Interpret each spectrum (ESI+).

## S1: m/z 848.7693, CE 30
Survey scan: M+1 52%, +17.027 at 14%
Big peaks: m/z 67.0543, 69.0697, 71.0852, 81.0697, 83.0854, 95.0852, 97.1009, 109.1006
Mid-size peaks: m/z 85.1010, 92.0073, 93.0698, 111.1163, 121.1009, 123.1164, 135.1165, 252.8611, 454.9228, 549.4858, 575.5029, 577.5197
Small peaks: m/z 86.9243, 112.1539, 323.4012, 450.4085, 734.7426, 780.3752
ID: Level 3: TG 50:2 | C53H98O6 | [M+NH4]+. Elutes at 1874 s.
Assigned peaks: 575.5029: C37H67O4+; 549.4858: C35H65O4+; 450.4085: C32H52N+; 135.1165: C10H15+; 123.1164: C9H15+; 121.1009: C9H13+; 111.1163: C8H15+; 109.1006: C8H13+; 97.1009: C7H13+; 95.0852: C7H11+; 93.0698: C7H9+; 85.1010: C6H13+; 83.0854: C6H11+; 81.0697: C6H9+; 71.0852: C5H11+; 69.0697: C5H9+; 67.0543: C5H7+

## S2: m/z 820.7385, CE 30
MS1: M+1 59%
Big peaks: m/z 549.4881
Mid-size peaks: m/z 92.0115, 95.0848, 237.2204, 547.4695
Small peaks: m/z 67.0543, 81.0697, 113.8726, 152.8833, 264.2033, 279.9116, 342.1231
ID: [M+NH4]+ of TG 48:2, C51H94O6 (rule-based lipid annotation). Elutes at 1876 s.
Assigned peaks: 549.4881: C35H65O4+; 547.4695: C35H63O4+; 237.2204: C16H29O+; 95.0848: C7H11+; 81.0697: C6H9+; 67.0543: C5H7+

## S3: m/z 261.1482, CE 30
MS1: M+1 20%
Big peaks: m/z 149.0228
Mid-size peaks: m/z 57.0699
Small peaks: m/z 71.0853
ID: The ion is C16H21O3+. Class: Benzene and substituted derivatives. Elutes at 1876 s.
Assigned peaks: 149.0228: C8H5O3+; 71.0853: C5H11+; 57.0699: C4H9+

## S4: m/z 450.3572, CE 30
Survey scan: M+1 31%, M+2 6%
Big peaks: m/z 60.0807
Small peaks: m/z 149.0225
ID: The ion is C27H48NO4+. Elutes at 1878 s.
Assigned peaks: 149.0225: C8H5O3+; 60.0807: C3H10N+

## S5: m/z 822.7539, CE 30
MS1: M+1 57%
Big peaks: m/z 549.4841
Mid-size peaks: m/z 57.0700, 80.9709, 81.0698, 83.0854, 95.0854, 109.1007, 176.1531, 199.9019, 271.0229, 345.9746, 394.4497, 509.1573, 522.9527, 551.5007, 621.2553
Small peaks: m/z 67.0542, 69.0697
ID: triacylglycerol; TG 48:1; C51H96O6; [M+NH4]+. Elutes at 1883 s.
Assigned peaks: 551.5007: C35H67O4+; 109.1007: C8H13+; 95.0854: C7H11+; 83.0854: C6H11+; 81.0698: C6H9+; 69.0697: C5H9+; 67.0542: C5H7+; 57.0700: C4H9+

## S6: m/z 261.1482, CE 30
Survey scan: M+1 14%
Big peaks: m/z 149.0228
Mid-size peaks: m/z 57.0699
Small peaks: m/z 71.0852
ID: The ion is C16H21O3+. Class: Benzene and substituted derivatives. Elutes at 1883 s.
Assigned peaks: 149.0228: C8H5O3+; 71.0852: C5H11+; 57.0699: C4H9+

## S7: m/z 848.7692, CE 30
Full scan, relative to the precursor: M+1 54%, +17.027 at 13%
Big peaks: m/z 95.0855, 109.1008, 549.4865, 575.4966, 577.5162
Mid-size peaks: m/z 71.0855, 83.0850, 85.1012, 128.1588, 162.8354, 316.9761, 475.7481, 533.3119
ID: C53H102NO6+; most likely C53H98O6 as [M+NH4]+. No structure assigned. Class: Glycerolipids. Elutes at 1884 s.
Assigned peaks: 577.5162: C37H69O4+; 549.4865: C35H65O4+; 109.1008: C8H13+; 95.0855: C7H11+; 85.1012: C6H13+; 83.0850: C6H11+; 71.0855: C5H11+

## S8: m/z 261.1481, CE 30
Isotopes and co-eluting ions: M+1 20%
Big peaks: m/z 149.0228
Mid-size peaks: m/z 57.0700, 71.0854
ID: The ion is C16H21O3+. Class: Benzene and substituted derivatives. Elutes at 1890 s.
Assigned peaks: 149.0228: C8H5O3+; 71.0854: C5H11+; 57.0700: C4H9+

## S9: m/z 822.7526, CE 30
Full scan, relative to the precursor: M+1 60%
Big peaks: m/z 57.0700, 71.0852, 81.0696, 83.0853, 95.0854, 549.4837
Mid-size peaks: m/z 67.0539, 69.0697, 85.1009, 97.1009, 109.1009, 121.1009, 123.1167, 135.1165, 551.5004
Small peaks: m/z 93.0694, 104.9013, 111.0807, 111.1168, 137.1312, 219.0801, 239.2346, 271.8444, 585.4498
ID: triacylglycerol; TG 48:1; C51H96O6; [M+NH4]+. Elutes at 1890 s.
Assigned peaks: 551.5004: C35H67O4+; 137.1312: C10H17+; 135.1165: C10H15+; 123.1167: C9H15+; 121.1009: C9H13+; 111.1168: C8H15+; 111.0807: C7H11O+; 109.1009: C8H13+; 97.1009: C7H13+; 95.0854: C7H11+; 93.0694: C7H9+; 85.1009: C6H13+; 83.0853: C6H11+; 81.0696: C6H9+; 71.0852: C5H11+; 69.0697: C5H9+; 67.0539: C5H7+; 57.0700: C4H9+

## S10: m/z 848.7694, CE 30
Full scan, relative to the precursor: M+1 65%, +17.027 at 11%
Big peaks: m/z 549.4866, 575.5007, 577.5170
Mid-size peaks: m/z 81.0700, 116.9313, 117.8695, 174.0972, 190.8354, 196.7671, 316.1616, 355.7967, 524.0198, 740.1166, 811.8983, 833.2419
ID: Level 3: TG 50:2 | C53H98O6 | [M+NH4]+. Elutes at 1891 s.
Assigned peaks: 577.5170: C37H69O4+; 575.5007: C37H67O4+; 549.4866: C35H65O4+; 81.0700: C6H9+

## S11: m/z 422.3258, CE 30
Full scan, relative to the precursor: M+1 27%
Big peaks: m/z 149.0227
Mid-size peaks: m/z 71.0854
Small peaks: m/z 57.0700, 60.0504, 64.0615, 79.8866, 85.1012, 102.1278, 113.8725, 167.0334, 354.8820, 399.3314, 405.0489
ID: C25H44NO4+; most likely C25H40O4 as [M+NH4]+. No structure assigned. Class: Benzene and substituted derivatives. Elutes at 1893 s.
Assigned peaks: 167.0334: C8H7O4+; 149.0227: C8H5O3+; 85.1012: C6H13+; 71.0854: C5H11+; 57.0700: C4H9+

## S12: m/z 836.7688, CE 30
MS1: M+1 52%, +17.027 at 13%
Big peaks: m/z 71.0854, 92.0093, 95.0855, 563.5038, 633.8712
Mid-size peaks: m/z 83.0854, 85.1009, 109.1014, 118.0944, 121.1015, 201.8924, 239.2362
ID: C52H102NO6+; most likely C52H98O6 as [M+NH4]+. No structure assigned. Class: Glycerolipids. Elutes at 1894 s.
Assigned peaks: 563.5038: C36H67O4+; 239.2362: C16H31O+; 121.1015: C9H13+; 109.1014: C8H13+; 95.0855: C7H11+; 85.1009: C6H13+; 83.0854: C6H11+; 71.0854: C5H11+

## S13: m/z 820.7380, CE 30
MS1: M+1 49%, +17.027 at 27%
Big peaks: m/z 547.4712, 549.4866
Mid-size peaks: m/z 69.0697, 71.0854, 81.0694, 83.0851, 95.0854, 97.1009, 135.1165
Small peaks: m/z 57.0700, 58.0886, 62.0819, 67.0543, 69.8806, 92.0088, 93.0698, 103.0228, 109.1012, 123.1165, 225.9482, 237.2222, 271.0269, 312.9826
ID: Lipid: TG 48:2 (C51H94O6, [M+NH4]+). Sum composition; the individual chains are not resolved. Elutes at 1895 s.
Assigned peaks: 549.4866: C35H65O4+; 547.4712: C35H63O4+; 135.1165: C10H15+; 123.1165: C9H15+; 109.1012: C8H13+; 97.1009: C7H13+; 95.0854: C7H11+; 93.0698: C7H9+; 83.0851: C6H11+; 81.0694: C6H9+; 71.0854: C5H11+; 69.0697: C5H9+; 67.0543: C5H7+; 57.0700: C4H9+

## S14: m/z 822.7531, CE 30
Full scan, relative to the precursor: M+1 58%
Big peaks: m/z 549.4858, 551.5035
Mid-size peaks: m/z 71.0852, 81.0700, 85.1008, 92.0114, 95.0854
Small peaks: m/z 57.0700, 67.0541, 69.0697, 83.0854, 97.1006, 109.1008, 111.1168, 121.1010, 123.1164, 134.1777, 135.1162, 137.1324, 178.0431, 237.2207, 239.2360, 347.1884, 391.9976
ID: triacylglycerol; TG 48:1; C51H96O6; [M+NH4]+. Elutes at 1896 s.
Assigned peaks: 551.5035: C35H67O4+; 549.4858: C35H65O4+; 239.2360: C16H31O+; 237.2207: C16H29O+; 137.1324: C10H17+; 135.1162: C10H15+; 123.1164: C9H15+; 121.1010: C9H13+; 111.1168: C8H15+; 109.1008: C8H13+; 97.1006: C7H13+; 95.0854: C7H11+; 85.1008: C6H13+; 83.0854: C6H11+; 81.0700: C6H9+; 71.0852: C5H11+; 69.0697: C5H9+; 67.0541: C5H7+; 57.0700: C4H9+

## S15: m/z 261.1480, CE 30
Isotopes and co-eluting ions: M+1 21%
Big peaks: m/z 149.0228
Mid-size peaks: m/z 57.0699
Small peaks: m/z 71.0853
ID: The ion is C16H21O3+. Class: Benzene and substituted derivatives. Elutes at 1896 s.
Assigned peaks: 149.0228: C8H5O3+; 71.0853: C5H11+; 57.0699: C4H9+

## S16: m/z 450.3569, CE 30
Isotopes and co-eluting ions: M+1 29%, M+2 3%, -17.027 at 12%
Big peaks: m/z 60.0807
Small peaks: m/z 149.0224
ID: The ion is C27H48NO4+. Elutes at 1897 s.
Assigned peaks: 149.0224: C8H5O3+; 60.0807: C3H10N+

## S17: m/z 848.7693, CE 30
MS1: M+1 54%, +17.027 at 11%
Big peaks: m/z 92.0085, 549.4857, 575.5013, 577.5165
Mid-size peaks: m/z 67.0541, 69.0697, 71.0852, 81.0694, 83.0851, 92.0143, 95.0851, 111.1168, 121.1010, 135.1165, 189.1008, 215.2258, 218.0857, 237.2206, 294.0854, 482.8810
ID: Lipid: TG 50:2 (C53H98O6, [M+NH4]+). Sum composition; the individual chains are not resolved. Elutes at 1897 s.
Assigned peaks: 577.5165: C37H69O4+; 575.5013: C37H67O4+; 549.4857: C35H65O4+; 237.2206: C16H29O+; 135.1165: C10H15+; 121.1010: C9H13+; 111.1168: C8H15+; 95.0851: C7H11+; 83.0851: C6H11+; 81.0694: C6H9+; 71.0852: C5H11+; 69.0697: C5H9+; 67.0541: C5H7+

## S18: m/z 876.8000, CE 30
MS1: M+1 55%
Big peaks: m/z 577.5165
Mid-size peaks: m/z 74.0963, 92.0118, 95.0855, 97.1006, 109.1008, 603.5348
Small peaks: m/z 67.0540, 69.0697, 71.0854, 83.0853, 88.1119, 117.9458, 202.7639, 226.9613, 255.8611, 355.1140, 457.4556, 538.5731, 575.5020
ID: The ion is C55H106NO6+. Class: Glycerolipids. Elutes at 1898 s.
Assigned peaks: 603.5348: C39H71O4+; 577.5165: C37H69O4+; 575.5020: C37H67O4+; 109.1008: C8H13+; 97.1006: C7H13+; 95.0855: C7H11+; 83.0853: C6H11+; 71.0854: C5H11+; 69.0697: C5H9+; 67.0540: C5H7+

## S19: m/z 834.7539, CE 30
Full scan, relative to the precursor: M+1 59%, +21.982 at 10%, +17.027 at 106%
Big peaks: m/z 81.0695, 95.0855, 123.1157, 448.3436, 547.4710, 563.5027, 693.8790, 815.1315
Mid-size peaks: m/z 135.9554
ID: Lipid: TG 49:2 (C52H96O6, [M+NH4]+). Elutes at 1898 s.
Assigned peaks: 563.5027: C36H67O4+; 547.4710: C35H63O4+; 123.1157: C9H15+; 95.0855: C7H11+; 81.0695: C6H9+

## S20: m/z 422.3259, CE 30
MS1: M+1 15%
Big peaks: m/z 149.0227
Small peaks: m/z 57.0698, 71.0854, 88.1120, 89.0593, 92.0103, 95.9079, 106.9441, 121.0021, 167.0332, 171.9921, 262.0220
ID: C25H44NO4+; most likely C25H40O4 as [M+NH4]+. No structure assigned. Class: Benzene and substituted derivatives. Elutes at 1900 s.
Assigned peaks: 167.0332: C8H7O4+; 149.0227: C8H5O3+; 71.0854: C5H11+; 57.0698: C4H9+

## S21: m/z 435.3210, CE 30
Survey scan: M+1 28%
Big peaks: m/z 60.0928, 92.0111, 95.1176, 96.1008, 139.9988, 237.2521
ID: Not annotated. Elutes at 1901 s.

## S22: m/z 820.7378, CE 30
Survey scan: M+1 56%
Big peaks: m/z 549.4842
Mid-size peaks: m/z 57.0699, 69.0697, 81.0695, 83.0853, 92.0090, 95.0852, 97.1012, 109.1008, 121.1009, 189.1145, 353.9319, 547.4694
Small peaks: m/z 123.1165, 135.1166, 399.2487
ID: triacylglycerol; TG 48:2; C51H94O6; [M+NH4]+. Elutes at 1901 s.
Assigned peaks: 549.4842: C35H65O4+; 547.4694: C35H63O4+; 189.1145: C12H15NO+•; 135.1166: C10H15+; 123.1165: C9H15+; 121.1009: C9H13+; 109.1008: C8H13+; 97.1012: C7H13+; 95.0852: C7H11+; 83.0853: C6H11+; 81.0695: C6H9+; 69.0697: C5H9+; 57.0699: C4H9+

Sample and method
Species: Mus musculus
Mass spectrometer: Thermo Q Exactive Orbitrap
Preparation in this study: Modified Folch extraction (methanol/chloroform/water 5:5:2) with internal standards; UHPLC on Accucore C30 column, Q Exactive Orbitrap, positive mode, full MS 200-2000 m/z with data-dependent MS2.
Sample metadata: strain: 3T3-L1; genotype: wild type; time: 96 h; material: differentiated adipocytes (cultured cells); dose: 100 uM; treatment: even-chain fatty acid mix (FA 16:0, FA 16:1(9Z))
Title: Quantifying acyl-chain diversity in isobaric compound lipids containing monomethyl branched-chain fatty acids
